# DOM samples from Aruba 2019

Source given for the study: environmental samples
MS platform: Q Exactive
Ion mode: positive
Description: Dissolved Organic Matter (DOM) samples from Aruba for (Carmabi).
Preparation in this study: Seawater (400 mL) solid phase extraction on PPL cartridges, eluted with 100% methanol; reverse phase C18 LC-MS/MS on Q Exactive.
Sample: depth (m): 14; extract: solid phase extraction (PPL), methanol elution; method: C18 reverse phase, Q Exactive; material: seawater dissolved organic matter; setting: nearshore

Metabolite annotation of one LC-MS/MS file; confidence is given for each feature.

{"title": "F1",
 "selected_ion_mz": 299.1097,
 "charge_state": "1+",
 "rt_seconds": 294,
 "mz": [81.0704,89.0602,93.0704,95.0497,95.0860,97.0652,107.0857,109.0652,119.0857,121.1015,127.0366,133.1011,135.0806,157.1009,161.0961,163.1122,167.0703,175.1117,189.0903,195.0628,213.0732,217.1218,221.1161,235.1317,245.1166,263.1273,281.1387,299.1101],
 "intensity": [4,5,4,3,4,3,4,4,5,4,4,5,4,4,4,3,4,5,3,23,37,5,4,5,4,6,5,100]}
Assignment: Likely formula C12H20O7 ([M+Na]+, ion C12H20NaO7+).
Chance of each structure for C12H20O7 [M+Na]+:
- 0.49 3R-[3R-(3R-Hydroxybutyryloxy)-butyryloxy)buteric acid, CC(O)CC(=O)OC(C)CC(=O)OC(C)CC(=O)O
- 0.51 none of these
Peak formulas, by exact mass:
- m/z 299.1101 C12H20NaO7+ precursor
- m/z 221.1161 C11H18NaO3+ loss of CH2O4
- m/z 213.0732 C8H14NaO5+ loss of C4H6O2
- m/z 195.0628 C8H12NaO4+ loss of C4H8O3
- m/z 167.0703 C9H11O3+ loss of C3H9NaO4
- m/z 163.1122 C11H15O+ loss of CH5NaO6
- m/z 161.0961 C11H13O+ loss of CH7NaO6
- m/z 157.1009 C12H13+ loss of H7NaO7
- m/z 135.0806 C9H11O+ loss of C3H9NaO6
- m/z 133.1011 C10H13+ loss of C2H7NaO7
- m/z 127.0366 C4H8NaO3+ loss of C8H12O4
- m/z 121.1015 C9H13+ loss of C3H7NaO7
- m/z 119.0857 C9H11+ loss of C3H9NaO7
- m/z 109.0652 C7H9O+ loss of C5H11NaO6
- m/z 107.0857 C8H11+ loss of C4H9NaO7
- m/z 97.0652 C6H9O+
- m/z 95.0860 C7H11+
- m/z 95.0497 C6H7O+
- m/z 93.0704 C7H9+
- m/z 89.0602 C4H9O2+
- m/z 81.0704 C6H9+

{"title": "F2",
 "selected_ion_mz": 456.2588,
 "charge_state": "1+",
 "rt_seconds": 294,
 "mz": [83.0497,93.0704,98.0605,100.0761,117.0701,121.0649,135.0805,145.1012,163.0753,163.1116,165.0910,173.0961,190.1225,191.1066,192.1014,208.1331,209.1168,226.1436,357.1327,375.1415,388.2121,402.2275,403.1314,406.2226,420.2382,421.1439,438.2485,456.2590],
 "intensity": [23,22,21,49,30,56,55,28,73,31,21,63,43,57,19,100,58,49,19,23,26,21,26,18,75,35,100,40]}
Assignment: Composition C23H38NO8+; not identified further.
Peak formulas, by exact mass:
- m/z 456.2590 C23H38NO8+ precursor
- m/z 438.2485 C23H36NO7+ loss of H2O
- m/z 420.2382 C23H34NO6+ loss of 2 H2O
- m/z 406.2226 C22H32NO6+ loss of CH6O2
- m/z 402.2275 C23H32NO5+ loss of 3 H2O
- m/z 388.2121 C22H30NO5+ loss of CH8O3
- m/z 226.1436 C12H20NO3+
- m/z 209.1168 C12H17O3+
- m/z 208.1331 C12H18NO2+
- m/z 192.1014 C11H14NO2+
- m/z 191.1066 C12H15O2+
- m/z 190.1225 C12H16NO+
- m/z 173.0961 C12H13O+
- m/z 165.0910 C10H13O2+
- m/z 163.1116 C11H15O+
- m/z 163.0753 C10H11O2+
- m/z 145.1012 C11H13+
- m/z 135.0805 C9H11O+
- m/z 121.0649 C8H9O+
- m/z 117.0701 C9H9+
- m/z 100.0761 C5H10NO+
- m/z 98.0605 C5H8NO+
- m/z 93.0704 C7H9+
- m/z 83.0497 C5H7O+

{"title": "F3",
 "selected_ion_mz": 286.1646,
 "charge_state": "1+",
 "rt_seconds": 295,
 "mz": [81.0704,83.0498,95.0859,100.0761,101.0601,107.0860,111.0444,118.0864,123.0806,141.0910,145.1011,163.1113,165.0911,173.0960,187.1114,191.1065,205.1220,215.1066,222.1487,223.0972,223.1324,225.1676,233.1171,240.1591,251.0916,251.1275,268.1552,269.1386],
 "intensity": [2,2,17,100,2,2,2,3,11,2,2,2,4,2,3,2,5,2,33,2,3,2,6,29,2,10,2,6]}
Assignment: Likely formula C14H23NO5 ([M+H]+, ion C14H24NO5+). Likely class: Carboxylic acids and derivatives.
Peak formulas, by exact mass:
- m/z 269.1386 C14H21O5+ loss of NH3
- m/z 251.1275 C14H19O4+ loss of H2O + NH3
- m/z 240.1591 C13H22NO3+ loss of CH2O2
- m/z 233.1171 C14H17O3+ loss of 2 H2O + NH3
- m/z 222.1487 C13H20NO2+ loss of CH2O2 + H2O
- m/z 205.1220 C13H17O2+ loss of CH7NO3
- m/z 123.0806 C8H11O+ loss of C6H13NO4
- m/z 100.0761 C5H10NO+ loss of C9H14O4
- m/z 95.0859 C7H11+ loss of C7H13NO5

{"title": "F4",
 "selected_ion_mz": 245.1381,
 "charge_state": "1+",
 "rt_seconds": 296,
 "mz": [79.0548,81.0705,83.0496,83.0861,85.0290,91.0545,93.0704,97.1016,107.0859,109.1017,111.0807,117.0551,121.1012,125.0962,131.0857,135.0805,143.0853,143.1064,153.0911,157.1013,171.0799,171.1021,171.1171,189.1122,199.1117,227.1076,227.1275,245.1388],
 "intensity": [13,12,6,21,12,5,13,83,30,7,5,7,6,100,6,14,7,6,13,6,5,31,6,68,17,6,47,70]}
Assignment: Composition C12H21O5+; not identified further.
Peak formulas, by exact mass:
- m/z 245.1388 C12H21O5+ precursor
- m/z 227.1275 C12H19O4+ loss of H2O
- m/z 189.1122 C9H17O4+ loss of C3H4O
- m/z 171.1021 C9H15O3+ loss of C3H6O2
- m/z 153.0911 C9H13O2+ loss of C3H8O3
- m/z 143.1064 C8H15O2+ loss of C4H6O3
- m/z 143.0853 C11H11+ loss of CH10O5
- m/z 135.0805 C9H11O+ loss of C3H10O4
- m/z 131.0857 C10H11+ loss of C2H10O5
- m/z 125.0962 C8H13O+ loss of C4H8O4
- m/z 121.1012 C9H13+ loss of C3H8O5
- m/z 117.0551 C5H9O3+ loss of C7H12O2
- m/z 111.0807 C7H11O+ loss of C5H10O4
- m/z 109.1017 C8H13+ loss of C4H8O5
- m/z 107.0859 C8H11+ loss of C4H10O5
- m/z 97.1016 C7H13+ loss of C5H8O5
- m/z 93.0704 C7H9+ loss of C5H12O5
- m/z 91.0545 C7H7+ loss of C5H14O5
- m/z 85.0290 C4H5O2+ loss of C8H16O3
- m/z 83.0861 C6H11+ loss of C6H10O5
- m/z 83.0496 C5H7O+ loss of C7H14O4
- m/z 81.0705 C6H9+ loss of C6H12O5
- m/z 79.0548 C6H7+ loss of C6H14O5

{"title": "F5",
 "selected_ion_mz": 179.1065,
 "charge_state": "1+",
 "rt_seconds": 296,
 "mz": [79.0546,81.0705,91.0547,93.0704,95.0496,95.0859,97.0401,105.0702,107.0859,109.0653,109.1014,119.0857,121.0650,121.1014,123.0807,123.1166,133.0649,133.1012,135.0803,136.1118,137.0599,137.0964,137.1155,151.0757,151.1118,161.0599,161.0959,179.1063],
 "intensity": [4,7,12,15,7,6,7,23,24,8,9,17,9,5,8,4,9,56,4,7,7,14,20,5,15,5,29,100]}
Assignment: Composition C11H15O2+; not identified further.
Peak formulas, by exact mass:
- m/z 179.1063 C11H15O2+ precursor
- m/z 161.0959 C11H13O+ loss of H2O
- m/z 151.1118 C10H15O+ loss of CO
- m/z 151.0757 C9H11O2+ loss of C2H4
- m/z 137.0964 C9H13O+ loss of C2H2O
- m/z 137.0599 C8H9O2+ loss of C3H6
- m/z 135.0803 C9H11O+ loss of C2H4O
- m/z 133.1012 C10H13+ loss of CH2O2
- m/z 133.0649 C9H9O+ loss of C2H6O
- m/z 123.1166 C9H15+ loss of C2O2
- m/z 123.0807 C8H11O+ loss of C3H4O
- m/z 121.1014 C9H13+ loss of C2H2O2
- m/z 121.0650 C8H9O+ loss of C3H6O
- m/z 119.0857 C9H11+ loss of C2H4O2
- m/z 109.1014 C8H13+ loss of C3H2O2
- m/z 109.0653 C7H9O+ loss of C4H6O
- m/z 107.0859 C8H11+ loss of C3H4O2
- m/z 105.0702 C8H9+ loss of C3H6O2
- m/z 95.0859 C7H11+ loss of C4H4O2
- m/z 95.0496 C6H7O+ loss of C5H8O
- m/z 93.0704 C7H9+ loss of C4H6O2
- m/z 91.0547 C7H7+ loss of C4H8O2
- m/z 81.0705 C6H9+ loss of C5H6O2
- m/z 79.0546 C6H7+ loss of C5H8O2

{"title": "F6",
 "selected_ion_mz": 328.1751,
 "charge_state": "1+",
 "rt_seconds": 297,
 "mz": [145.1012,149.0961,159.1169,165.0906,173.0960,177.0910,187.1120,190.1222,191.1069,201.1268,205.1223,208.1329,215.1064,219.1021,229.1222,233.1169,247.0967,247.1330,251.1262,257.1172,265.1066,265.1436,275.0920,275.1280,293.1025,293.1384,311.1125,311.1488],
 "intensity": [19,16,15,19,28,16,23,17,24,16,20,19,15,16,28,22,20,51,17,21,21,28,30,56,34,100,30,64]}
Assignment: Likely formula C16H22O6 ([M+NH4]+, ion C16H26NO6+).
Peak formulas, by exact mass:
- m/z 311.1488 C16H23O6+ loss of NH3
- m/z 293.1384 C16H21O5+ loss of H2O + NH3
- m/z 275.1280 C16H19O4+ loss of 2 H2O + NH3
- m/z 265.1436 C15H21O4+ loss of CH5NO2
- m/z 265.1066 C14H17O5+ loss of C2H9NO
- m/z 257.1172 C16H17O3+ loss of H9NO3
- m/z 247.1330 C15H19O3+ loss of CH7NO3
- m/z 247.0967 C14H15O4+ loss of C2H11NO2
- m/z 233.1169 C14H17O3+ loss of C2H9NO3
- m/z 229.1222 C15H17O2+ loss of CH9NO4
- m/z 219.1021 C13H15O3+ loss of C3H11NO3
- m/z 215.1064 C14H15O2+ loss of C2H11NO4
- m/z 208.1329 C12H18NO2+ loss of C4H8O4
- m/z 205.1223 C13H17O2+ loss of C3H9NO4
- m/z 201.1268 C14H17O+ loss of C2H9NO5
- m/z 191.1069 C12H15O2+ loss of C4H11NO4
- m/z 190.1222 C12H16NO+ loss of C4H10O5
- m/z 187.1120 C13H15O+ loss of C3H11NO5
- m/z 177.0910 C11H13O2+ loss of C5H13NO4
- m/z 173.0960 C12H13O+ loss of C4H13NO5
- m/z 165.0906 C10H13O2+ loss of C6H13NO4
- m/z 159.1169 C12H15+ loss of C4H11NO6
- m/z 149.0961 C10H13O+ loss of C6H13NO5
- m/z 145.1012 C11H13+ loss of C5H13NO6

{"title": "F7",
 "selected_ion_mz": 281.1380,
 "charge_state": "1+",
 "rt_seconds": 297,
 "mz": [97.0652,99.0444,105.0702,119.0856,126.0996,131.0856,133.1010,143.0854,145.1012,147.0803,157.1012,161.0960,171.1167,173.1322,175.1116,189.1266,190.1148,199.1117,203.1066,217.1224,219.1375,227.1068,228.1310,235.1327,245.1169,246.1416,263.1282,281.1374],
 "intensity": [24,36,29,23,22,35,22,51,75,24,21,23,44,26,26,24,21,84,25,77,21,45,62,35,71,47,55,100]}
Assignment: Likely formula C15H20O5 ([M+H]+, ion C15H21O5+).
Peak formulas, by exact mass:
- m/z 281.1374 C15H21O5+ precursor
- m/z 263.1282 C15H19O4+ loss of H2O
- m/z 245.1169 C15H17O3+ loss of 2 H2O
- m/z 235.1327 C14H19O3+ loss of CH2O2
- m/z 227.1068 C15H15O2+ loss of 3 H2O
- m/z 219.1375 C14H19O2+ loss of CH2O3
- m/z 217.1224 C14H17O2+ loss of CH2O2 + H2O
- m/z 203.1066 C13H15O2+ loss of C2H6O3
- m/z 199.1117 C14H15O+ loss of CH6O4
- m/z 175.1116 C12H15O+ loss of C3H6O4
- m/z 173.1322 C13H17+ loss of C2H4O5
- m/z 171.1167 C13H15+ loss of C2H6O5
- m/z 161.0960 C11H13O+ loss of C4H8O4
- m/z 157.1012 C12H13+ loss of C3H8O5
- m/z 147.0803 C10H11O+ loss of C5H10O4
- m/z 145.1012 C11H13+ loss of C4H8O5
- m/z 143.0854 C11H11+ loss of C4H10O5
- m/z 133.1010 C10H13+ loss of C5H8O5
- m/z 131.0856 C10H11+ loss of C5H10O5
- m/z 119.0856 C9H11+ loss of C6H10O5
- m/z 105.0702 C8H9+ loss of C7H12O5
- m/z 99.0444 C5H7O2+ loss of C10H14O3
- m/z 97.0652 C6H9O+ loss of C9H12O4

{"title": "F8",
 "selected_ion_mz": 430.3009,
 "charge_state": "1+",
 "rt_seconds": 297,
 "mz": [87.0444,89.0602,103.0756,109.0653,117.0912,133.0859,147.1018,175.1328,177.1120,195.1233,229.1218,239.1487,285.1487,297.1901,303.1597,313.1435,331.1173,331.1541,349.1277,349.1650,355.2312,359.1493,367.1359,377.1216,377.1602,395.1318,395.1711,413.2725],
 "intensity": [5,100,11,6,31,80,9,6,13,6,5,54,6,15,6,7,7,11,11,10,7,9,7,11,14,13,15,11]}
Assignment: Likely formula C19H40O9 ([M+NH4]+, ion C19H44NO9+). Likely class: Organooxygen compounds.
Peak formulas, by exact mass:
- m/z 239.1487 C10H23O6+ loss of C9H21NO3
- m/z 229.1218 C15H17O2+
- m/z 195.1233 C8H19O5+
- m/z 177.1120 C8H17O4+
- m/z 175.1328 C9H19O3+
- m/z 147.1018 C7H15O3+
- m/z 133.0859 C6H13O3+
- m/z 117.0912 C6H13O2+
- m/z 109.0653 C7H9O+
- m/z 103.0756 C5H11O2+
- m/z 89.0602 C4H9O2+
- m/z 87.0444 C4H7O2+

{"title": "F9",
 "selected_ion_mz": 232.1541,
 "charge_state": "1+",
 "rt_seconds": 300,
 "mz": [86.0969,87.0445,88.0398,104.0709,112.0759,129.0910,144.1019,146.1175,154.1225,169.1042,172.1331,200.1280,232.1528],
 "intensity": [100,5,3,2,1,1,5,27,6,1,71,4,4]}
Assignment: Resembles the [M+H]+ spectrum of 3-hydroxypentanoyl 2-aminopentanoic acid (CCCC(NC(=O)CC(O)CC)C(=O)O, m/z 218.1387); the precursor differs by +CH2. Likely C11H21NO4, observed as [M+H]+. Probably one more CH2 (methylated form or homolog); the site is not known.
Peak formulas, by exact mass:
- m/z 232.1528 C11H22NO4+ precursor
- m/z 200.1280 C10H18NO3+ loss of CH4O
- m/z 172.1331 C9H18NO2+ loss of C2H4O2
- m/z 154.1225 C9H16NO+ loss of C2H6O3
- m/z 146.1175 C7H16NO2+ loss of C4H6O2
- m/z 144.1019 C7H14NO2+ loss of C4H8O2
- m/z 129.0910 C7H13O2+ loss of C4H9NO2
- m/z 88.0398 C3H6NO2+ loss of C8H16O2
- m/z 87.0445 C4H7O2+ loss of C7H15NO2
- m/z 86.0969 C5H12N+ loss of C6H10O4

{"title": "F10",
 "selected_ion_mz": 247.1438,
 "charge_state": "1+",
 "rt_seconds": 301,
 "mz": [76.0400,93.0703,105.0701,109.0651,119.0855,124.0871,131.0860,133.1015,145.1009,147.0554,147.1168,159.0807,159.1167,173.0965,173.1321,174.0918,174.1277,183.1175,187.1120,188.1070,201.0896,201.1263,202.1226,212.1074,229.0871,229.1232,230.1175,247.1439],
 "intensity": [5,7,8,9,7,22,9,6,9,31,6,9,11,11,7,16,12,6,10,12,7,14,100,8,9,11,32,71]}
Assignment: Composition C14H19N2O2+; not identified further.
Peak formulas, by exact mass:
- m/z 247.1439 C14H19N2O2+ precursor
- m/z 230.1175 C14H16NO2+ loss of NH3
- m/z 212.1074 C14H14NO+ loss of H2O + NH3
- m/z 202.1226 C13H16NO+ loss of CH3NO
- m/z 188.1070 C12H14NO+ loss of C2H5NO
- m/z 187.1120 C13H15O+ loss of CH4N2O
- m/z 174.1277 C12H16N+ loss of C2H3NO2
- m/z 174.0918 C11H12NO+ loss of C3H7NO
- m/z 173.1321 C13H17+ loss of CH2N2O2
- m/z 173.0965 C12H13O+ loss of C2H6N2O
- m/z 159.1167 C12H15+ loss of C2H4N2O2
- m/z 159.0807 C11H11O+ loss of C3H8N2O
- m/z 147.1168 C11H15+ loss of C3H4N2O2
- m/z 147.0554 C8H7N2O+ loss of C6H12O
- m/z 145.1009 C11H13+ loss of C3H6N2O2
- m/z 133.1015 C10H13+ loss of C4H6N2O2
- m/z 131.0860 C10H11+ loss of C4H8N2O2
- m/z 119.0855 C9H11+ loss of C5H8N2O2
- m/z 109.0651 C7H9O+ loss of C7H10N2O
- m/z 105.0701 C8H9+ loss of C6H10N2O2
- m/z 93.0703 C7H9+ loss of C7H10N2O2
- m/z 76.0400 C2H6NO2+ loss of C12H13N

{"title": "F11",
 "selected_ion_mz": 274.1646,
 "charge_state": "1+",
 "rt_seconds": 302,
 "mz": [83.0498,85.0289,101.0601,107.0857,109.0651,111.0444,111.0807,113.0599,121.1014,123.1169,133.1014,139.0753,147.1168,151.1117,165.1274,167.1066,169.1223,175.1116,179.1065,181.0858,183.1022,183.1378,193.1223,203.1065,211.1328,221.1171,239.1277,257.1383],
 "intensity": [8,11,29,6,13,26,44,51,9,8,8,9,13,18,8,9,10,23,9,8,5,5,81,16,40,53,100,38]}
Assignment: Composition C13H24NO5+; not identified further.
Peak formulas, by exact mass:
- m/z 257.1383 C13H21O5+ loss of NH3
- m/z 239.1277 C13H19O4+ loss of H2O + NH3
- m/z 221.1171 C13H17O3+ loss of 2 H2O + NH3
- m/z 211.1328 C12H19O3+ loss of CH5NO2
- m/z 203.1065 C13H15O2+ loss of H9NO3
- m/z 193.1223 C12H17O2+ loss of CH7NO3
- m/z 183.1378 C11H19O2+ loss of C2H5NO3
- m/z 183.1022 C10H15O3+ loss of C3H9NO2
- m/z 181.0858 C10H13O3+ loss of C3H11NO2
- m/z 179.1065 C11H15O2+ loss of C2H9NO3
- m/z 175.1116 C12H15O+ loss of CH9NO4
- m/z 169.1223 C10H17O2+ loss of C3H7NO3
- m/z 167.1066 C10H15O2+ loss of C3H9NO3
- m/z 165.1274 C11H17O+ loss of C2H7NO4
- m/z 151.1117 C10H15O+ loss of C3H9NO4
- m/z 147.1168 C11H15+ loss of C2H9NO5
- m/z 139.0753 C8H11O2+ loss of C5H13NO3
- m/z 133.1014 C10H13+ loss of C3H11NO5
- m/z 123.1169 C9H15+ loss of C4H9NO5
- m/z 121.1014 C9H13+ loss of C4H11NO5
- m/z 113.0599 C6H9O2+ loss of C7H15NO3
- m/z 111.0807 C7H11O+ loss of C6H13NO4
- m/z 111.0444 C6H7O2+ loss of C7H17NO3
- m/z 109.0651 C7H9O+ loss of C6H15NO4
- m/z 107.0857 C8H11+ loss of C5H13NO5
- m/z 101.0601 C5H9O2+ loss of C8H15NO3
- m/z 85.0289 C4H5O2+ loss of C9H19NO3
- m/z 83.0498 C5H7O+ loss of C8H17NO4

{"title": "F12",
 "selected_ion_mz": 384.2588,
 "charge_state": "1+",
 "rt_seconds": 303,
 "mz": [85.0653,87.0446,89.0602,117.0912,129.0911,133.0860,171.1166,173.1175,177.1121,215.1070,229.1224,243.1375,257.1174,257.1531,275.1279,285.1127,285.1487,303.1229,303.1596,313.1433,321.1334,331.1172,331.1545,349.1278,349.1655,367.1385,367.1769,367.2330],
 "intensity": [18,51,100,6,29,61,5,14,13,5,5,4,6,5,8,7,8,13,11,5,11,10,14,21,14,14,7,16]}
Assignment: Likely formula C17H34O8 ([M+NH4]+, ion C17H38NO8+). Likely class: Organooxygen compounds.
Chance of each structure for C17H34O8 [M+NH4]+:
- 0.45 C=CCOCCOCCOCCOCCOCCOCCOCCO
- 0.03 C=C(C)OCCOCCOCCOCCOCCOCCOCCO
- 0.52 none of these
Peak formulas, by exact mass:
- m/z 367.2330 C17H35O8+ loss of NH3
- m/z 177.1121 C8H17O4+
- m/z 173.1175 C9H17O3+
- m/z 171.1166 C13H15+
- m/z 133.0860 C6H13O3+
- m/z 129.0911 C7H13O2+
- m/z 117.0912 C6H13O2+
- m/z 89.0602 C4H9O2+
- m/z 87.0446 C4H7O2+
- m/z 85.0653 C5H9O+

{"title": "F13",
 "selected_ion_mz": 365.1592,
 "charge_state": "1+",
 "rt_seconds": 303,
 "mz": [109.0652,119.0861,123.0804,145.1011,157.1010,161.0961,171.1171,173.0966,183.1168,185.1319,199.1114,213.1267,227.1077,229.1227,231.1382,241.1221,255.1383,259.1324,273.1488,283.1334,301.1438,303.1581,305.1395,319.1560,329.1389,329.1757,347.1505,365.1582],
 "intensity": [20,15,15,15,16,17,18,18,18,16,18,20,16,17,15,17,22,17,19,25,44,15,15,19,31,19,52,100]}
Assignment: Composition C19H25O7+; not identified further.
Peak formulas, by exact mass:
- m/z 365.1582 C19H25O7+ precursor
- m/z 347.1505 C19H23O6+ loss of H2O
- m/z 329.1389 C19H21O5+ loss of 2 H2O
- m/z 305.1395 C17H21O5+ loss of C2H4O2
- m/z 301.1438 C18H21O4+ loss of CH2O2 + H2O
- m/z 283.1334 C18H19O3+ loss of CH6O4
- m/z 273.1488 C17H21O3+ loss of C2H4O4
- m/z 259.1324 C16H19O3+ loss of C3H6O4
- m/z 255.1383 C17H19O2+ loss of C2H6O5
- m/z 241.1221 C16H17O2+ loss of C3H8O5
- m/z 231.1382 C15H19O2+ loss of C4H6O5
- m/z 229.1227 C15H17O2+ loss of C4H8O5
- m/z 227.1077 C15H15O2+ loss of C4H10O5
- m/z 199.1114 C14H15O+ loss of C5H10O6
- m/z 185.1319 C14H17+ loss of C5H8O7
- m/z 183.1168 C14H15+ loss of C5H10O7
- m/z 173.0966 C12H13O+ loss of C7H12O6
- m/z 171.1171 C13H15+ loss of C6H10O7
- m/z 161.0961 C11H13O+
- m/z 157.1010 C12H13+
- m/z 145.1011 C11H13+
- m/z 123.0804 C8H11O+
- m/z 119.0861 C9H11+
- m/z 109.0652 C7H9O+

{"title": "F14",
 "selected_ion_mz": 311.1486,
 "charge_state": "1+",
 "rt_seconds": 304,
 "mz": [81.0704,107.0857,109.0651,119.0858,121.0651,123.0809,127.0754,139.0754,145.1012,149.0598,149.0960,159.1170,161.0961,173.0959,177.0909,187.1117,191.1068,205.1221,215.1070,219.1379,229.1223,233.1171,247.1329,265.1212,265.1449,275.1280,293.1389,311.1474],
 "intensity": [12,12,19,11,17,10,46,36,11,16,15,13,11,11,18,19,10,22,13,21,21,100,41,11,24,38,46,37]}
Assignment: Likely formula C16H22O6 ([M+H]+, ion C16H23O6+).
Peak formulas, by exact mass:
- m/z 311.1474 C16H23O6+ precursor
- m/z 293.1389 C16H21O5+ loss of H2O
- m/z 275.1280 C16H19O4+ loss of 2 H2O
- m/z 247.1329 C15H19O3+ loss of CH2O2 + H2O
- m/z 233.1171 C14H17O3+ loss of C2H6O3
- m/z 229.1223 C15H17O2+ loss of CH6O4
- m/z 219.1379 C14H19O2+ loss of C2H4O4
- m/z 215.1070 C14H15O2+ loss of C2H8O4
- m/z 205.1221 C13H17O2+ loss of C3H6O4
- m/z 191.1068 C12H15O2+ loss of C4H8O4
- m/z 187.1117 C13H15O+ loss of C3H8O5
- m/z 177.0909 C11H13O2+ loss of C5H10O4
- m/z 173.0959 C12H13O+ loss of C4H10O5
- m/z 161.0961 C11H13O+ loss of C5H10O5
- m/z 159.1170 C12H15+ loss of C4H8O6
- m/z 149.0960 C10H13O+ loss of C6H10O5
- m/z 149.0598 C9H9O2+ loss of C7H14O4
- m/z 145.1012 C11H13+ loss of C5H10O6
- m/z 139.0754 C8H11O2+ loss of C8H12O4
- m/z 127.0754 C7H11O2+ loss of C9H12O4
- m/z 123.0809 C8H11O+ loss of C8H12O5
- m/z 121.0651 C8H9O+ loss of C8H14O5
- m/z 119.0858 C9H11+ loss of C7H12O6
- m/z 109.0651 C7H9O+
- m/z 107.0857 C8H11+
- m/z 81.0704 C6H9+

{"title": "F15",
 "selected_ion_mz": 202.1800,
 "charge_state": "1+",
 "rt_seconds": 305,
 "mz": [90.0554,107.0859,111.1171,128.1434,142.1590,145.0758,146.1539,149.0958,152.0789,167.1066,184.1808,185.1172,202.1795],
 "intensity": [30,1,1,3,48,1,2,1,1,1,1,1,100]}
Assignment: Likely formula C11H23NO2 ([M+H]+, ion C11H24NO2+). Likely class: Carboxylic acids and derivatives.
Peak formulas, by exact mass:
- m/z 202.1795 C11H24NO2+ precursor
- m/z 146.1539 C8H20NO+ loss of C3H4O
- m/z 142.1590 C9H20N+ loss of C2H4O2
- m/z 128.1434 C8H18N+ loss of C3H6O2
- m/z 90.0554 C3H8NO2+ loss of C8H16

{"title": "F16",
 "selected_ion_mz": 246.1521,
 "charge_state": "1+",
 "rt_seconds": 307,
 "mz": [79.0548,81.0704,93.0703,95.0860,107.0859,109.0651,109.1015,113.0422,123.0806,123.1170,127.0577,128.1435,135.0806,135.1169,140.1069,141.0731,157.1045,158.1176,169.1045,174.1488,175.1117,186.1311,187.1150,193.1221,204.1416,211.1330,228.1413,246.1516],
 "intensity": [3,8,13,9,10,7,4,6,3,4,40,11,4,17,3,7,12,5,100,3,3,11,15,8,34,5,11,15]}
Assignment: Composition C12H24NO2S+; not identified further.
Peak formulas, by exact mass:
- m/z 246.1516 C12H24NO2S+ precursor
- m/z 228.1413 C12H22NOS+ loss of H2O
- m/z 204.1416 C10H22NOS+ loss of C2H2O
- m/z 187.1150 C10H19OS+ loss of C2H5NO
- m/z 186.1311 C10H20NS+ loss of C2H4O2
- m/z 169.1045 C10H17S+ loss of C2H7NO2
- m/z 158.1176 C8H16NO2+ loss of C4H8S
- m/z 157.1045 C9H17S+ loss of C3H7NO2
- m/z 141.0731 C8H13S+ loss of C4H11NO2
- m/z 135.1169 C10H15+ loss of C2H9NO2S
- m/z 128.1435 C8H18N+ loss of C4H6O2S
- m/z 127.0577 C7H11S+ loss of C5H13NO2
- m/z 123.1170 C9H15+ loss of C3H9NO2S
- m/z 113.0422 C6H9S+ loss of C6H15NO2
- m/z 109.1015 C8H13+ loss of C4H11NO2S
- m/z 109.0651 C7H9O+ loss of C5H15NOS
- m/z 107.0859 C8H11+ loss of C4H13NO2S
- m/z 95.0860 C7H11+ loss of C5H13NO2S
- m/z 93.0703 C7H9+ loss of C5H15NO2S
- m/z 81.0704 C6H9+ loss of C6H15NO2S

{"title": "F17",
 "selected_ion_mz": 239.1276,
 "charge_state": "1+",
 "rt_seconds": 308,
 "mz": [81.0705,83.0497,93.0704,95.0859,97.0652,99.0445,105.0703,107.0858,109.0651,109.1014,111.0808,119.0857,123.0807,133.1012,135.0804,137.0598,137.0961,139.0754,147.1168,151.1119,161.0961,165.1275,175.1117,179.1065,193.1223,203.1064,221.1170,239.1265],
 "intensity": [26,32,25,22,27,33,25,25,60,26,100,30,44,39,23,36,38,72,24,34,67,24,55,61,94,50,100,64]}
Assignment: No annotation.

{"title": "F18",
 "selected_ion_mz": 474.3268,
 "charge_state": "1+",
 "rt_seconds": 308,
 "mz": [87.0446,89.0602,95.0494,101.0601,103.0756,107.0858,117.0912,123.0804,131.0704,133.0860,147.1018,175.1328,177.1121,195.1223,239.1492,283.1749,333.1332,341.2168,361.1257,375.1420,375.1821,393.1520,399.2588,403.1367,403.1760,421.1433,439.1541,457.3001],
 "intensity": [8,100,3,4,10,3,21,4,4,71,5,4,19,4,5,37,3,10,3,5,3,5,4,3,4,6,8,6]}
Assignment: Likely formula C21H44O10 ([M+NH4]+, ion C21H48NO10+). Likely class: Organooxygen compounds.
Chance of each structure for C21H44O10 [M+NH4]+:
- 0.15 CC(CO)OCC(C)OCC(C)OCCOCCOCCOCCOCCOCCO (in silico)
- 0.04 CC(O)COC(C)COC(C)COCCOCCOCCOCCOCCOCCO (in silico)
- 0.81 none of these
Peak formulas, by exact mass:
- m/z 457.3001 C21H45O10+ loss of NH3
- m/z 341.2168 C15H33O8+ loss of C6H15NO2
- m/z 283.1749 C12H27O7+ loss of C9H21NO3
- m/z 239.1492 C10H23O6+
- m/z 177.1121 C8H17O4+
- m/z 175.1328 C9H19O3+
- m/z 147.1018 C7H15O3+
- m/z 133.0860 C6H13O3+
- m/z 123.0804 C8H11O+
- m/z 117.0912 C6H13O2+
- m/z 103.0756 C5H11O2+
- m/z 89.0602 C4H9O2+
- m/z 87.0446 C4H7O2+

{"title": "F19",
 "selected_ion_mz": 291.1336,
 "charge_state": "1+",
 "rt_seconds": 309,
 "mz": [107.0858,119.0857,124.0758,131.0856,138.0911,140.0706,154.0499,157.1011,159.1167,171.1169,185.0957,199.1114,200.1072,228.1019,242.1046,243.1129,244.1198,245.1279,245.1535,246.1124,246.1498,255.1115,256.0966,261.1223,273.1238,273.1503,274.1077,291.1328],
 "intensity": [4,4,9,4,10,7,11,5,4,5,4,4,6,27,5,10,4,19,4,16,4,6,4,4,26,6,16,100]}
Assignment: Composition C15H19N2O4+; not identified further.
Peak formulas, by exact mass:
- m/z 291.1328 C15H19N2O4+ precursor
- m/z 274.1077 C15H16NO4+ loss of NH3
- m/z 273.1238 C15H17N2O3+ loss of H2O
- m/z 256.0966 C15H14NO3+ loss of H2O + NH3
- m/z 246.1124 C14H16NO3+ loss of CH3NO
- m/z 245.1279 C14H17N2O2+ loss of CH2O2
- m/z 243.1129 C14H15N2O2+ loss of CH4O2
- m/z 242.1046 C14H14N2O2+•
- m/z 228.1019 C14H14NO2+ loss of CH5NO2
- m/z 200.1072 C13H14NO+ loss of C2H5NO3
- m/z 199.1114 C14H15O+ loss of CH4N2O3
- m/z 185.0957 C13H13O+ loss of C2H6N2O3
- m/z 171.1169 C13H15+ loss of C2H4N2O4
- m/z 159.1167 C12H15+ loss of C3H4N2O4
- m/z 157.1011 C12H13+ loss of C3H6N2O4
- m/z 154.0499 C7H8NO3+ loss of C8H11NO
- m/z 140.0706 C7H10NO2+ loss of C8H9NO2
- m/z 138.0911 C8H12NO+ loss of C7H7NO3
- m/z 131.0856 C10H11+ loss of C5H8N2O4
- m/z 124.0758 C7H10NO+ loss of C8H9NO3
- m/z 119.0857 C9H11+ loss of C6H8N2O4
- m/z 107.0858 C8H11+ loss of C7H8N2O4

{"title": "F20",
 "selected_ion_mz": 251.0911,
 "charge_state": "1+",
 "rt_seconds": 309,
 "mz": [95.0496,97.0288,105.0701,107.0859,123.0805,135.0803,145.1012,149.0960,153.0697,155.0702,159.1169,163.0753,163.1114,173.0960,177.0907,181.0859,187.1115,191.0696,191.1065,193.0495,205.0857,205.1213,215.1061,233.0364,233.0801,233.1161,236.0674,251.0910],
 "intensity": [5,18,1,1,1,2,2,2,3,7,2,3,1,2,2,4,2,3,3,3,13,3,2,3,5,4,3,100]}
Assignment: Composition C13H15O5+; not identified further.
Peak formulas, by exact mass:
- m/z 251.0910 C13H15O5+ precursor
- m/z 236.0674 C12H12O5+•
- m/z 205.0857 C12H13O3+ loss of CH2O2
- m/z 193.0495 C10H9O4+ loss of C3H6O
- m/z 191.0696 C11H11O3+ loss of C2H4O2
- m/z 181.0859 C10H13O3+ loss of C3H2O2
- m/z 177.0907 C11H13O2+ loss of C2H2O3
- m/z 173.0960 C12H13O+ loss of CH2O4
- m/z 163.1114 C11H15O+ loss of C2O4
- m/z 163.0753 C10H11O2+ loss of C3H4O3
- m/z 155.0702 C8H11O3+ loss of C5H4O2
- m/z 153.0697 C12H9+ loss of CH6O5
- m/z 149.0960 C10H13O+ loss of C3H2O4
- m/z 145.1012 C11H13+ loss of C2H2O5
- m/z 135.0803 C9H11O+ loss of C4H4O4
- m/z 123.0805 C8H11O+ loss of C5H4O4
- m/z 107.0859 C8H11+ loss of C5H4O5
- m/z 105.0701 C8H9+ loss of C5H6O5
- m/z 97.0288 C5H5O2+ loss of C8H10O3
- m/z 95.0496 C6H7O+ loss of C7H8O4

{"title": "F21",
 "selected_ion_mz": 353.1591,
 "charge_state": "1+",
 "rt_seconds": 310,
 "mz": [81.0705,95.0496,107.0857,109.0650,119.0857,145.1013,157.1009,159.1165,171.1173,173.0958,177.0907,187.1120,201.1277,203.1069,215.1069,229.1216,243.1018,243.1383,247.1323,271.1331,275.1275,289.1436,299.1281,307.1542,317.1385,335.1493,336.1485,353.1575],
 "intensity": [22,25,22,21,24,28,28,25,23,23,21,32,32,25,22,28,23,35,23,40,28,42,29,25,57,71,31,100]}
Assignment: No annotation.

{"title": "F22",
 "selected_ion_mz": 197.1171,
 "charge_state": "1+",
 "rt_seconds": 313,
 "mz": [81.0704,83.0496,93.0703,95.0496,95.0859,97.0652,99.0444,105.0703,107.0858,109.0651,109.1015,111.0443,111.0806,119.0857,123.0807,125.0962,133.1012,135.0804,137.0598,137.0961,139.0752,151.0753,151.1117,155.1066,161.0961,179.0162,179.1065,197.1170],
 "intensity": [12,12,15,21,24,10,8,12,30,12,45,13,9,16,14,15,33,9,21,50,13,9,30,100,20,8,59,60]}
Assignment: Composition C11H17O3+; not identified further.
Peak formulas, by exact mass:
- m/z 197.1170 C11H17O3+ precursor
- m/z 179.1065 C11H15O2+ loss of H2O
- m/z 161.0961 C11H13O+ loss of 2 H2O
- m/z 155.1066 C9H15O2+ loss of C2H2O
- m/z 151.1117 C10H15O+ loss of CH2O2
- m/z 151.0753 C9H11O2+ loss of C2H6O
- m/z 139.0752 C8H11O2+ loss of C3H6O
- m/z 137.0961 C9H13O+ loss of C2H4O2
- m/z 137.0598 C8H9O2+ loss of C3H8O
- m/z 135.0804 C9H11O+ loss of C2H6O2
- m/z 133.1012 C10H13+ loss of CH2O2 + H2O
- m/z 125.0962 C8H13O+ loss of C3H4O2
- m/z 123.0807 C8H11O+ loss of C3H6O2
- m/z 119.0857 C9H11+ loss of C2H6O3
- m/z 111.0806 C7H11O+ loss of C4H6O2
- m/z 111.0443 C6H7O2+ loss of C5H10O
- m/z 109.1015 C8H13+ loss of C3H4O3
- m/z 109.0651 C7H9O+ loss of C4H8O2
- m/z 107.0858 C8H11+ loss of C3H6O3
- m/z 105.0703 C8H9+ loss of C3H8O3
- m/z 99.0444 C5H7O2+ loss of C6H10O
- m/z 97.0652 C6H9O+ loss of C5H8O2
- m/z 95.0859 C7H11+ loss of C4H6O3
- m/z 95.0496 C6H7O+ loss of C5H10O2
- m/z 93.0703 C7H9+ loss of C4H8O3
- m/z 83.0496 C5H7O+ loss of C6H10O2
- m/z 81.0704 C6H9+ loss of C5H8O3
